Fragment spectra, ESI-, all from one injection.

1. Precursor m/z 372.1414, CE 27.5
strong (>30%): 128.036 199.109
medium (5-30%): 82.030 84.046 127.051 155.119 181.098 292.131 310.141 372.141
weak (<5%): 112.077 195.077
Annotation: Ion C15H22N3O8-, likely [M-H]- of C15H23N3O8; structure open.
Peak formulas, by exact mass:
82.030 C4H4NO-
84.046 C4H6NO-
112.077 C6H10NO-
127.051 C5H7N2O2-
128.036 C5H6NO3-
155.119 C8H15N2O-
181.098 C9H13N2O2-
195.077 C9H11N2O3-
199.109 C9H15N2O3-
292.131 C14H18N3O4- (loss of CH4O4)
310.141 C14H20N3O5- (loss of CH2O3)
372.141 C15H22N3O8- precursor

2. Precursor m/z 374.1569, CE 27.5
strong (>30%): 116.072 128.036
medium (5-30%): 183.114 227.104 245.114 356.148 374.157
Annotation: Ion C15H24N3O8-, likely [M-H]- of C15H25N3O8; structure open.
Peak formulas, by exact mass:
116.072 C5H10NO2-
128.036 C5H6NO3-
183.114 C9H15N2O2-
227.104 C10H15N2O4-
245.114 C10H17N2O5-
356.148 C15H22N3O7- (loss of H2O)
374.157 C15H24N3O8- precursor

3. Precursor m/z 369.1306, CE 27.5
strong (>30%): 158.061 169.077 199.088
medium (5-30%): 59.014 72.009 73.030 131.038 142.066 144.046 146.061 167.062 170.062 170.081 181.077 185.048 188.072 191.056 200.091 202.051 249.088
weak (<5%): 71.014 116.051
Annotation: Formula only (level 4): C16H22N2O8, [M-H]-.
Peak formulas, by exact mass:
59.014 C2H3O2-
71.014 C3H3O2-
72.009 C2H2NO2-
73.030 C3H5O2-
116.051 C8H6N-
142.066 C10H8N-
144.046 C9H6NO-
146.061 C9H8NO-
158.061 C10H8NO-
167.062 C11H7N2-
169.077 C11H9N2-
170.062 C11H8NO-
181.077 C12H9N2-
185.048 C11H7NO2-•
188.072 C11H10NO2-
191.056 C7H11O6-
199.088 C12H11N2O-
202.051 C11H8NO3-
249.088 C12H13N2O4-

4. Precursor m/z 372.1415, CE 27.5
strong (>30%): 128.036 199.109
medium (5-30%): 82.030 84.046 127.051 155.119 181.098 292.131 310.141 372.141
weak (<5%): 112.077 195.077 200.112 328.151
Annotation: Ion C15H22N3O8-, likely [M-H]- of C15H23N3O8; structure open.
Peak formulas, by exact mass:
82.030 C4H4NO-
84.046 C4H6NO-
112.077 C6H10NO-
127.051 C5H7N2O2-
128.036 C5H6NO3-
155.119 C8H15N2O-
181.098 C9H13N2O2-
195.077 C9H11N2O3-
199.109 C9H15N2O3-
292.131 C14H18N3O4- (loss of CH4O4)
310.141 C14H20N3O5- (loss of CH2O3)
372.141 C15H22N3O8- precursor

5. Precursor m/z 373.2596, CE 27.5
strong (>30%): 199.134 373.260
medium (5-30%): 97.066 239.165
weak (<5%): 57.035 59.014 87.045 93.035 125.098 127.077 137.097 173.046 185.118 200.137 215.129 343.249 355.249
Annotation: Ion C20H37O6-, likely [M-H]- of C20H38O6; structure open.
Peak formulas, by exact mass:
57.035 C3H5O-
59.014 C2H3O2-
87.045 C4H7O2-
93.035 C6H5O-
97.066 C6H9O-
125.098 C8H13O-
127.077 C7H11O2-
137.097 C9H13O-
173.046 C7H9O5-
185.118 C10H17O3-
199.134 C11H19O3-
215.129 C11H19O4-
239.165 C14H23O3-
343.249 C19H35O5- (loss of CH2O)
355.249 C20H35O5- (loss of H2O)
373.260 C20H37O6- precursor

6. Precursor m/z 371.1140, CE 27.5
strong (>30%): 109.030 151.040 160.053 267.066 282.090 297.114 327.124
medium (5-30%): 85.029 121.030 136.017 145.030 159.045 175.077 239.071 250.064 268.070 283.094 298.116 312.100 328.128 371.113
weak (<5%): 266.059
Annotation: Ion C20H19O7-, likely [M-H]- of C20H20O7; structure open.
Candidates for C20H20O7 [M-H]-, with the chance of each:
COc1cc(C2OC(=O)C3C(c4ccc(O)c(OC)c4)OCC23)ccc1O: 0.43
COc1cc(C2OC(c3ccc(O)c(OC)c3)C3C(=O)OCC23)ccc1O: 0.08
COc1cc(C=C2C(=O)OC(c3ccc(O)c(OC)c3)C2CO)ccc1O: 0.03
not listed: 0.46
Peak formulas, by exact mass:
85.029 C4H5O2-
109.030 C6H5O2-
121.030 C7H5O2-
136.017 C7H4O3-•
145.030 C9H5O2-
151.040 C8H7O3-
159.045 C10H7O2-
160.053 C10H8O2-•
175.077 C11H11O2-
239.071 C15H11O3-
267.066 C16H11O4-
282.090 C17H14O4-•
297.114 C18H17O4- (loss of C2H2O3)
312.100 C18H16O5-•
327.124 C19H19O5- (loss of CO2)
371.113 C20H19O7- precursor

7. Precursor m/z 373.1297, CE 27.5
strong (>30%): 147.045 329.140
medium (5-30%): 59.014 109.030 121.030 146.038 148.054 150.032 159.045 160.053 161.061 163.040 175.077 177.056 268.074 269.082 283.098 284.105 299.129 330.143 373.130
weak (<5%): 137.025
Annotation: Ion C20H21O7-, likely [M-H]- of C20H22O7; structure open.
Candidates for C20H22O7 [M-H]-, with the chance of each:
lariciresinoic acid, COc1cc(CC2COC(c3ccc(O)c(OC)c3)C2C(=O)O)ccc1O: 0.14
isohydroxymatairesinol, COc1cc(CC2C(=O)OC(c3ccc(O)c(OC)c3)C2CO)ccc1O: 0.05
not listed: 0.81
Peak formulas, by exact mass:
59.014 C2H3O2-
109.030 C6H5O2-
121.030 C7H5O2-
137.025 C7H5O3-
146.038 C9H6O2-•
147.045 C9H7O2-
159.045 C10H7O2-
160.053 C10H8O2-•
161.061 C10H9O2-
163.040 C9H7O3-
175.077 C11H11O2-
177.056 C10H9O3-
269.082 C16H13O4-
283.098 C17H15O4- (loss of C3H6O3)
284.105 C17H16O4-•
299.129 C18H19O4- (loss of C2H2O3)
329.140 C19H21O5- (loss of CO2)
373.130 C20H21O7- precursor

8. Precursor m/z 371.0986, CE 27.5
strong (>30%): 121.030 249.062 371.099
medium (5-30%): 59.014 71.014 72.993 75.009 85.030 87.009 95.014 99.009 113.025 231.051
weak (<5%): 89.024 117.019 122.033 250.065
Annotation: Neutral formula C16H20O10 ([M-H]-); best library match 6-(3-benzoyloxy-2-hydroxypropoxy)-3,4,5-trihydroxyoxane-2-carboxylic acid, SMILES O=C(OCC(O)COC1OC(C(=O)O)C(O)C(O)C1O)c1ccccc1. A positional isomer or stereoisomer could give the same spectrum.
Peak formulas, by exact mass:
59.014 C2H3O2-
71.014 C3H3O2-
72.993 C2HO3-
75.009 C2H3O3-
85.030 C4H5O2-
87.009 C3H3O3-
89.024 C3H5O3-
95.014 C5H3O2-
99.009 C4H3O3-
113.025 C5H5O3-
117.019 C4H5O4-
121.030 C7H5O2-
231.051 C9H11O7-
249.062 C9H13O8-
371.099 C16H19O10- precursor

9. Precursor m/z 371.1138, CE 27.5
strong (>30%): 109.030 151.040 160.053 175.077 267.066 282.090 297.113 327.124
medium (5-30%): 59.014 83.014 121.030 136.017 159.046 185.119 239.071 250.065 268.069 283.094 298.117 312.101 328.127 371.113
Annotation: Ion C20H19O7-, likely [M-H]- of C20H20O7; structure open.
Candidates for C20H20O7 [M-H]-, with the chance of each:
COc1cc(C2OC(=O)C3C(c4ccc(O)c(OC)c4)OCC23)ccc1O: 0.43
COc1cc(C2OC(c3ccc(O)c(OC)c3)C3C(=O)OCC23)ccc1O: 0.08
COc1cc(C=C2C(=O)OC(c3ccc(O)c(OC)c3)C2CO)ccc1O: 0.03
not listed: 0.46
Peak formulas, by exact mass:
59.014 C2H3O2-
83.014 C4H3O2-
109.030 C6H5O2-
121.030 C7H5O2-
136.017 C7H4O3-•
151.040 C8H7O3-
159.046 C10H7O2-
160.053 C10H8O2-•
175.077 C11H11O2-
239.071 C15H11O3-
267.066 C16H11O4-
282.090 C17H14O4-•
297.113 C18H17O4- (loss of C2H2O3)
312.101 C18H16O5-•
327.124 C19H19O5- (loss of CO2)
371.113 C20H19O7- precursor

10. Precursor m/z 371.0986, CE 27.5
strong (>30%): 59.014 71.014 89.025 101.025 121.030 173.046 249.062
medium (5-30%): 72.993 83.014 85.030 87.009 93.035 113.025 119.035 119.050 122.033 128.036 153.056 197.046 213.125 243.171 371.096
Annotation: C16H19O10- fits the precursor and fragments; [M-H]- of C16H20O10. Structure not assigned.
Peak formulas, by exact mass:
59.014 C2H3O2-
71.014 C3H3O2-
72.993 C2HO3-
83.014 C4H3O2-
85.030 C4H5O2-
87.009 C3H3O3-
89.025 C3H5O3-
93.035 C6H5O-
101.025 C4H5O3-
113.025 C5H5O3-
119.035 C4H7O4-
119.050 C8H7O-
121.030 C7H5O2-
153.056 C8H9O3-
173.046 C7H9O5-
197.046 C9H9O5-
249.062 C9H13O8-
371.096 C16H19O10- precursor

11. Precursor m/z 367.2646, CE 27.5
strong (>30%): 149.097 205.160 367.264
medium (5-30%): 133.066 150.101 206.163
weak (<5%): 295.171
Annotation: Ion C25H35O2-, likely [M-H]- of C25H36O2; structure open.
Candidates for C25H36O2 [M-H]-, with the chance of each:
CC(C)(C)CC(C)(C)c1ccc(O)c(Cc2cc(C(C)(C)C)ccc2O)c1 (in silico): 0.18
CC(C)(C)c1cc(Cc2cccc(C(C)(C)C)c2O)c(O)c(C(C)(C)C)c1: 0.04
CC(C)(C)c1ccc(O)c(Cc2cc(C(C)(C)C)cc(C(C)(C)C)c2O)c1 (in silico): 0.03
not listed: 0.75
Peak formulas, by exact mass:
133.066 C9H9O-
149.097 C10H13O-
205.160 C14H21O-
295.171 C20H23O2- (loss of C5H12)
367.264 C25H35O2- precursor

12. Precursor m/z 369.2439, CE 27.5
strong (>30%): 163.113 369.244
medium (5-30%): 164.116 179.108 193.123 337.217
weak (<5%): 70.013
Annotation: Ion C24H33O3-, likely [M-H]- of C24H34O3; structure open. Likely class: Benzene and substituted derivatives.
Peak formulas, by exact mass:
163.113 C11H15O-
179.108 C11H15O2-
193.123 C12H17O2-
337.217 C23H29O2- (loss of CH4O)
369.244 C24H33O3- precursor

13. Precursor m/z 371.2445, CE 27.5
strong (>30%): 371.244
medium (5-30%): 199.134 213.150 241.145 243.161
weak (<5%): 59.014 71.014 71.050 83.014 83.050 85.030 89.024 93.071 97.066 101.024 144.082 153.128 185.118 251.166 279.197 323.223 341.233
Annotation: Ion C20H35O6-, likely [M-H]- of C20H36O6; structure open.
Candidates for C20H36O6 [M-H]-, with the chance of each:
15(R),19(R)-hydroxy Prostaglandin F1-alpha, CC(O)CCCC(O)C=CC1C(O)CC(O)C1CCCCCCC(=O)O: 0.07
TXB1, CCCCCC(O)C=CC1OC(O)CC(O)C1CCCCCCC(=O)O: 0.03
not listed: 0.90
Peak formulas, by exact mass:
59.014 C2H3O2-
71.014 C3H3O2-
71.050 C4H7O-
83.014 C4H3O2-
83.050 C5H7O-
85.030 C4H5O2-
89.024 C3H5O3-
93.071 C7H9-
97.066 C6H9O-
101.024 C4H5O3-
153.128 C10H17O-
185.118 C10H17O3-
199.134 C11H19O3-
213.150 C12H21O3-
241.145 C13H21O4-
243.161 C13H23O4-
251.166 C15H23O3-
279.197 C17H27O3- (loss of C3H8O3)
323.223 C19H31O4- (loss of CH4O2)
341.233 C19H33O5- (loss of CH2O)
371.244 C20H35O6- precursor

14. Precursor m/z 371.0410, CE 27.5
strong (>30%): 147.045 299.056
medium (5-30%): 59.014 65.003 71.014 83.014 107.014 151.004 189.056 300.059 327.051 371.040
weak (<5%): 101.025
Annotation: Ion C18H11O9-, likely [M-H]- of C18H12O9; structure open.
Peak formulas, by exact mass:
59.014 C2H3O2-
65.003 C4HO-
71.014 C3H3O2-
83.014 C4H3O2-
299.056 C16H11O6- (loss of C2O3)
327.051 C17H11O7- (loss of CO2)
371.040 C18H11O9- precursor

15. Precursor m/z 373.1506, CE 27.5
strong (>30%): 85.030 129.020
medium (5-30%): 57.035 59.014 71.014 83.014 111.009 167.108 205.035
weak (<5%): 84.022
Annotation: Composition C17H25O9-; not identified further.
Peak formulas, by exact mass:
57.035 C3H5O-
59.014 C2H3O2-
71.014 C3H3O2-
83.014 C4H3O2-
85.030 C4H5O2-
111.009 C5H3O3-
129.020 C5H5O4-
167.108 C10H15O2-
205.035 C7H9O7-

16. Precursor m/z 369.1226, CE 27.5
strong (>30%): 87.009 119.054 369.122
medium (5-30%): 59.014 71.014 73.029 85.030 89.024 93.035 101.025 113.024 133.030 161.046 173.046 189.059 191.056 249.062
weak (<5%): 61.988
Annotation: Precursor ion composition C14H25O9S-; no structure assigned.
Peak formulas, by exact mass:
59.014 C2H3O2-
71.014 C3H3O2-
73.029 C3H5O2-
85.030 C4H5O2-
87.009 C3H3O3-
89.024 C3H5O3-
93.035 C6H5O-
101.025 C4H5O3-
113.024 C5H5O3-
119.054 C5H11OS-
133.030 C8H5O2-
161.046 C6H9O5-
173.046 C7H9O5-
189.059 C8H13O3S-
191.056 C7H11O6-
249.062 C9H13O8-
369.122 C14H25O9S- precursor

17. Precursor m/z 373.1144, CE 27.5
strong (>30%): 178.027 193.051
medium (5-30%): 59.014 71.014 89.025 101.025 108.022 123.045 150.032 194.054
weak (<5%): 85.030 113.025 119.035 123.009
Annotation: Ion C16H21O10-, likely [M-H]- of C16H22O10; structure open. Likely class: Organooxygen compounds.
Candidates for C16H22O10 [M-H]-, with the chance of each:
COc1cc(C(=O)C(O)COC2OC(CO)C(O)C(O)C2O)ccc1O (in silico): 0.15
COc1cc(C(=O)C(CO)OC2OC(CO)C(O)C(O)C2O)ccc1O (in silico): 0.06
not listed: 0.79
Peak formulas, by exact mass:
59.014 C2H3O2-
71.014 C3H3O2-
85.030 C4H5O2-
89.025 C3H5O3-
101.025 C4H5O3-
108.022 C6H4O2-•
113.025 C5H5O3-
119.035 C4H7O4-
123.045 C7H7O2-
150.032 C8H6O3-•
178.027 C9H6O4-•
193.051 C10H9O4-

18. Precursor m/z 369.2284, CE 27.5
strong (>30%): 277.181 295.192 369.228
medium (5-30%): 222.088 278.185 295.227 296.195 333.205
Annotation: Composition C20H33O6-; not identified further.
Peak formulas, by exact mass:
277.181 C17H25O3- (loss of C3H8O3)
295.192 C17H27O4- (loss of C3H6O2)
369.228 C20H33O6- precursor

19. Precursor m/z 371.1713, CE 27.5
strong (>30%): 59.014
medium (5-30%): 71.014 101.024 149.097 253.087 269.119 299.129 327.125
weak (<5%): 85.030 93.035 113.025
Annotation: Composition C18H27O8-; not identified further.
Candidates, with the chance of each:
CCC=CCC1C(=O)CCC1CC(=O)OC1OC(CO)C(O)C(O)C1O as [M-H]-: 0.05
Thymol-beta-D-glucoside, Cc1ccc(C(C)C)c(OC2OC(CO)C(O)C(O)C2O)c1 as [M+CH3COO]-: 0.03
C=C(CCC=C(C)C=O)CCOC1OC(CO)C(O)C(O)C1OC(C)=O as [M-H]-: 0.03
not listed: 0.89
Peak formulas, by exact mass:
59.014 C2H3O2-
71.014 C3H3O2-
85.030 C4H5O2-
93.035 C6H5O-
101.024 C4H5O3-
113.025 C5H5O3-
149.097 C10H13O-
253.087 C16H13O3-
269.119 C17H17O3-
299.129 C18H19O4- (loss of H8O4)

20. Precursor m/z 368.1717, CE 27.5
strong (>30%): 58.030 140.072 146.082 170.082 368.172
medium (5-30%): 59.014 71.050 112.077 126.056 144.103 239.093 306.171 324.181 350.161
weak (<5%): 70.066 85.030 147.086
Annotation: Ion C18H26NO7-, likely [M-H]- of C18H27NO7; structure open.
Peak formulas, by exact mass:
58.030 C2H4NO-
59.014 C2H3O2-
70.066 C4H8N-
71.050 C4H7O-
85.030 C4H5O2-
112.077 C6H10NO-
126.056 C6H8NO2-
140.072 C7H10NO2-
144.103 C7H14NO2-
146.082 C6H12NO3-
170.082 C8H12NO3-
239.093 C12H15O5-
306.171 C17H24NO4- (loss of CH2O3)
324.181 C17H26NO5- (loss of CO2)
350.161 C18H24NO6- (loss of H2O)
368.172 C18H26NO7- precursor

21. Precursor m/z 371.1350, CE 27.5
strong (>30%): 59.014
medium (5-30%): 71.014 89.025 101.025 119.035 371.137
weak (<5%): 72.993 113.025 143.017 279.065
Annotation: Ion C17H23O9-, likely [M-H]- of C17H24O9; structure open.
Peak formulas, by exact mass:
59.014 C2H3O2-
71.014 C3H3O2-
72.993 C2HO3-
89.025 C3H5O3-
101.025 C4H5O3-
113.025 C5H5O3-
119.035 C4H7O4-
371.137 C17H23O9- precursor

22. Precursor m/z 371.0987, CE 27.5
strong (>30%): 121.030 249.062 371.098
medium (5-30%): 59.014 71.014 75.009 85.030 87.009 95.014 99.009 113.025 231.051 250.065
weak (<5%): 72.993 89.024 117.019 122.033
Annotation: 6-(3-benzoyloxy-2-hydroxypropoxy)-3,4,5-trihydroxyoxane-2-carboxylic acid, C16H20O10, [M-H]-, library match (level 2). SMILES C(OC1OC(C(=O)O)C(O)C(O)C1O)C(O)COC(=O)c1ccccc1 Stereochemistry is not determined.
Peak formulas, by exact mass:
59.014 C2H3O2-
71.014 C3H3O2-
72.993 C2HO3-
75.009 C2H3O3-
85.030 C4H5O2-
87.009 C3H3O3-
89.024 C3H5O3-
95.014 C5H3O2-
99.009 C4H3O3-
113.025 C5H5O3-
117.019 C4H5O4-
121.030 C7H5O2-
231.051 C9H11O7-
249.062 C9H13O8-
371.098 C16H19O10- precursor

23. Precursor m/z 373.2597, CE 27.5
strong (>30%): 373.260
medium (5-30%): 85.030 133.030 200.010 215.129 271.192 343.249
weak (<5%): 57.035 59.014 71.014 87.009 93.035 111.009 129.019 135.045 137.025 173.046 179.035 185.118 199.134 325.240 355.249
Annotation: Composition C20H37O6-; not identified further.
Peak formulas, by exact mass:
57.035 C3H5O-
59.014 C2H3O2-
71.014 C3H3O2-
85.030 C4H5O2-
87.009 C3H3O3-
93.035 C6H5O-
111.009 C5H3O3-
129.019 C5H5O4-
133.030 C8H5O2-
135.045 C8H7O2-
137.025 C7H5O3-
173.046 C7H9O5-
185.118 C10H17O3-
199.134 C11H19O3-
215.129 C11H19O4-
271.192 C15H27O4-
325.240 C19H33O4- (loss of CH4O2)
343.249 C19H35O5- (loss of CH2O)
373.260 C20H37O6- precursor

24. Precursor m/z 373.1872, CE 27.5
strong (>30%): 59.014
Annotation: Ion C18H29O8-, likely [M-H]- of C18H30O8; structure open.
Peak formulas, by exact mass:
59.014 C2H3O2-

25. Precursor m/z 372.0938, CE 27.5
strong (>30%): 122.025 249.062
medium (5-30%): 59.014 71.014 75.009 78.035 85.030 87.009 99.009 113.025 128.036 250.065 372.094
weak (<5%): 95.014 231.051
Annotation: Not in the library, but it fragments like 6-(3-benzoyloxy-2-hydroxypropoxy)-3,4,5-trihydroxyoxane-2-carboxylic acid (O=C(OCC(O)COC1OC(C(=O)O)C(O)C(O)C1O)c1ccccc1) offset by +0.9952 = +N -CH. That gives C15H19NO10 ([M-H]-).
Peak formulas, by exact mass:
59.014 C2H3O2-
71.014 C3H3O2-
75.009 C2H3O3-
85.030 C4H5O2-
87.009 C3H3O3-
95.014 C5H3O2-
99.009 C4H3O3-
113.025 C5H5O3-
122.025 C6H4NO2-
231.051 C9H11O7-
249.062 C9H13O8-
372.094 C15H18NO10- precursor

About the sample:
Organism listed for the study: Juncus setchuensis
MS platform: Q Exactive
Dataset: Reference metabolome of Juncus setchuensis, several tissues, redundant spectra removed
